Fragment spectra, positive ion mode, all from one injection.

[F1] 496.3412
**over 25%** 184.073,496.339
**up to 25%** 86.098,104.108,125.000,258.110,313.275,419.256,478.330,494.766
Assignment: Fragments are those of a lysophosphatidylcholine. Mass fits LPC 16:0, C24H50NO7P, as [M+H]+. RT = 91 s.
Peak formulas, by exact mass: 104.108 C5H14NO+; 125.000 C2H6O4P+; 184.073 C5H15NO4P+; 313.275 C19H37O3+; 478.330 C24H49NO6P+ (H2O lost); 496.339 precursor

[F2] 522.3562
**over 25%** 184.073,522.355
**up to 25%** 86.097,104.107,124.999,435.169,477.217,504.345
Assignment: Fragments are those of a lysophosphatidylcholine. Mass fits LPC 18:1, C26H52NO7P, as [M+H]+. RT = 99 s.
Peak formulas, by exact mass: 104.107 C5H14NO+; 124.999 C2H6O4P+; 184.073 C5H15NO4P+; 504.345 C26H51NO6P+ (H2O lost); 522.355 precursor

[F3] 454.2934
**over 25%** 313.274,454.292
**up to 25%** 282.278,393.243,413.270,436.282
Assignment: Level 3: LPE 16:0 | C21H44NO7P | [M+H]+. RT = 105 s.
Peak formulas, by exact mass: 282.278 C18H36NO+; 313.274 C19H37O3+; 393.243 C19H38O6P+ (C2H7NO lost); 436.282 C21H43NO6P+ (H2O lost); 454.292 precursor

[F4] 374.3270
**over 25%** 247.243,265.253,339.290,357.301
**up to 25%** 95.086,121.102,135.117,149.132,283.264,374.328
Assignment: [M+NH4]+ of MG 18:1, C21H40O4. Confidence 0.91. RT = 168 s.
Peak formulas, by exact mass: 95.086 C7H11+; 121.102 C9H13+; 135.117 C10H15+; 149.132 C11H17+; 247.243 C18H31+; 265.253 C18H33O+; 283.264 C18H35O2+ (C3H9NO2 lost); 339.290 C21H39O3+ (H2O + NH3 lost); 357.301 C21H41O4+ (NH3 lost); 374.328 precursor

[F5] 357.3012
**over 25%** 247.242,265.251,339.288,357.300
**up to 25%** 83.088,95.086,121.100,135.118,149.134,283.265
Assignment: [M+H]+ of MG 18:1, C21H40O4; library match, given at the level the spectrum supports. RT = 175 s.
Peak formulas, by exact mass: 95.086 C7H11+; 121.100 C9H13+; 135.118 C10H15+; 247.242 C18H31+; 265.251 C18H33O+ (C3H8O3 lost); 283.265 C18H35O2+ (C3H6O2 lost); 339.288 C21H39O3+ (H2O lost); 357.300 precursor

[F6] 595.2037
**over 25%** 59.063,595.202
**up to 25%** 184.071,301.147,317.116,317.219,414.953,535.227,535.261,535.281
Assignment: No annotation. RT = 182 s

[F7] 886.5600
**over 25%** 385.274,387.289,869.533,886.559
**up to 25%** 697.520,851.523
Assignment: C50H81NO10P+; most likely C50H77O10P as [M+NH4]+. No structure assigned. Likely class: Glycerophospholipids. Confidence 0.98. RT = 286 s.
Peak formulas, by exact mass: 387.289 C25H39O3+; 851.523 C50H76O9P+ (H2O + NH3 lost); 869.533 C50H78O10P+ (NH3 lost); 886.559 precursor

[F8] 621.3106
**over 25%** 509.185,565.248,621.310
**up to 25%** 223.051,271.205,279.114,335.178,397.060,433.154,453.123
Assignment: C33H51O7P2+; most likely C33H50O7P2 as [M+H]+. No structure assigned. Likely class: Benzene and substituted derivatives. Confidence 0.95. RT = 287 s.
Peak formulas, by exact mass: 271.205 C19H27O+; 397.060 C17H19O7P2+; 433.154 C19H31O7P2+; 453.123 C21H27O7P2+; 509.185 C25H35O7P2+; 565.248 C29H43O7P2+ (C4H8 lost); 621.310 precursor
Possible structures for C33H50O7P2 [M+H]+ (probability): CC(C)(C)c1ccc(OP2OCC3(CO2)COP(=O)(Oc2ccc(C(C)(C)C)cc2C(C)(C)C)OC3)c(C(C)(C)C)c1, p=0.30; CC(C)(C)c1ccc(OP2(=O)OCC3(CO2)COP(=O)(c2ccc(C(C)(C)C)cc2C(C)(C)C)OC3)c(C(C)(C)C)c1 (in silico), p=0.04; other, p=0.66

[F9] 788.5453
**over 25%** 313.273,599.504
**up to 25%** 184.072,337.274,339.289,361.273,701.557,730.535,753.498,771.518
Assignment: Fragments are those of a phosphatidylglycerol (or its isomer BMP). Mass fits PG 36:4, C42H75O10P, as [M+NH4]+. Only the total of carbons and double bonds is known. RT = 310 s.
Peak formulas, by exact mass: 313.273 C19H37O3+; 361.273 C23H37O3+; 599.504 C39H67O4+; 730.535 C40H77NO8P+ (C2H2O2 lost); 771.518 C42H76O10P+ (NH3 lost)

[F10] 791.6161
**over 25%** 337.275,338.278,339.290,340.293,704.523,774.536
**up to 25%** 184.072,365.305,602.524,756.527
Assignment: Unknown. RT = 316 s

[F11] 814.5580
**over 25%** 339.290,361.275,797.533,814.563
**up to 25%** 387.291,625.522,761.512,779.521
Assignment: C44H81NO10P+; most likely C44H77O10P as [M+NH4]+. No structure assigned. Confidence 0.99. RT = 318 s.
Peak formulas, by exact mass: 339.290 C21H39O3+; 361.275 C23H37O3+; 779.521 C44H76O9P+ (H2O + NH3 lost); 797.533 C44H78O10P+ (NH3 lost); 814.563 precursor

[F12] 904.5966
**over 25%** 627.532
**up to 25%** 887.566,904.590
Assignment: phosphatidylinositol; PI 38:4; C47H83O13P; [M+NH4]+. Sum composition; the individual chains are not resolved. RT = 344 s.
Peak formulas, by exact mass: 627.532 C41H71O4+; 887.566 C47H84O13P+ (NH3 lost); 904.590 precursor

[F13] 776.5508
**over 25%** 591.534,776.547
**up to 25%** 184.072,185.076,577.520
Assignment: Composition C41H79NO10P+; not identified further. Likely class: Glycerophospholipids. Confidence 1.00. RT = 368 s.
Peak formulas, by exact mass: 184.072 C5H15NO4P+; 577.520 C37H69O4+; 591.534 C38H71O4+; 776.547 precursor

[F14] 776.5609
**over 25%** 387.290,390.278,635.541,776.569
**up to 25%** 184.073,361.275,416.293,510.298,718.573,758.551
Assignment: Precursor ion composition C45H79NO7P+; no structure assigned. RT = 408 s.
Peak formulas, by exact mass: 184.073 C5H15NO4P+; 361.275 C23H37O3+; 387.290 C25H39O3+; 510.298 C27H45NO6P+; 635.541 C43H71O3+; 758.551 C45H77NO6P+ (H2O lost)

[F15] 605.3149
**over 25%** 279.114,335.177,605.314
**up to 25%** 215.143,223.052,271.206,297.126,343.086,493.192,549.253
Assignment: [M+H]+ of C33H50O6P2. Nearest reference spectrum Bis (2,4-di-tert-butylphenyl) pentaerythritol diphosphite, CC(C)(C)c1ccc(OP2OCC3(CO2)COP(Oc2ccc(C(C)(C)C)cc2C(C)(C)C)OC3)c(C(C)(C)C)c1; the fit is partial, so an isomer is as likely. RT = 435 s.
Peak formulas, by exact mass: 215.143 C15H19O+; 223.052 C11H12O3P+; 271.206 C19H27O+; 605.314 precursor

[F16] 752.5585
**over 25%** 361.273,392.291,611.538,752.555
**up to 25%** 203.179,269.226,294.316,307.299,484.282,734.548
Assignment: [M+H]+ of PE O-38:5, C43H78NO7P. Confidence 0.98. RT = 435 s.
Peak formulas, by exact mass: 203.179 C15H23+; 269.226 C20H29+; 294.316 C20H40N+; 307.299 C21H39O+; 361.273 C23H37O3+; 484.282 C25H43NO6P+; 611.538 C41H71O3+; 734.548 C43H77NO6P+ (H2O lost); 752.555 precursor

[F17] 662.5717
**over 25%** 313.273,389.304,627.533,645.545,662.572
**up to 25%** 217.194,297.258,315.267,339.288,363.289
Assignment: Lipid: DG 16:0_22:4 (C41H72O5, [M+NH4]+). RT = 471 s.
Peak formulas, by exact mass: 217.194 C16H25+; 297.258 C22H33+; 313.273 C19H37O3+; 315.267 C22H35O+; 339.288 C21H39O3+; 363.289 C23H39O3+; 389.304 C25H41O3+; 627.533 C41H71O4+ (H2O + NH3 lost); 645.545 C41H73O5+ (NH3 lost); 662.572 precursor

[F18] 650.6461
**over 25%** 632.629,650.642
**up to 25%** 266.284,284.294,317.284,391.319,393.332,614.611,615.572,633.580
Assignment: C42H84NO3+; most likely C42H83NO3 as [M+H]+. No structure assigned. Confidence 0.98. RT = 518 s.
Peak formulas, by exact mass: 284.294 C18H38NO+; 632.629 C42H82NO2+ (H2O lost); 650.642 precursor

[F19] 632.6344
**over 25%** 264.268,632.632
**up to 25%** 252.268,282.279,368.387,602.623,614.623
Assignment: Composition C42H82NO2+; not identified further. Likely class: Sphingolipids. Confidence 1.00. RT = 531 s.
Peak formulas, by exact mass: 252.268 C17H34N+; 264.268 C18H34N+; 282.279 C18H36NO+; 368.387 C24H50NO+; 602.623 C41H80NO+ (CH2O lost); 614.623 C42H80NO+ (H2O lost); 632.632 precursor

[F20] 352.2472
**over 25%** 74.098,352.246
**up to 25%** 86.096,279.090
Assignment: Composition C20H34NO4+; not identified further. Confidence 0.97. RT = 533 s.
Peak formulas, by exact mass: 74.098 C4H12N+; 86.096 C5H12N+; 352.246 precursor

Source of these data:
Run type: pooled QC
Method: QTOF positive mode
Title: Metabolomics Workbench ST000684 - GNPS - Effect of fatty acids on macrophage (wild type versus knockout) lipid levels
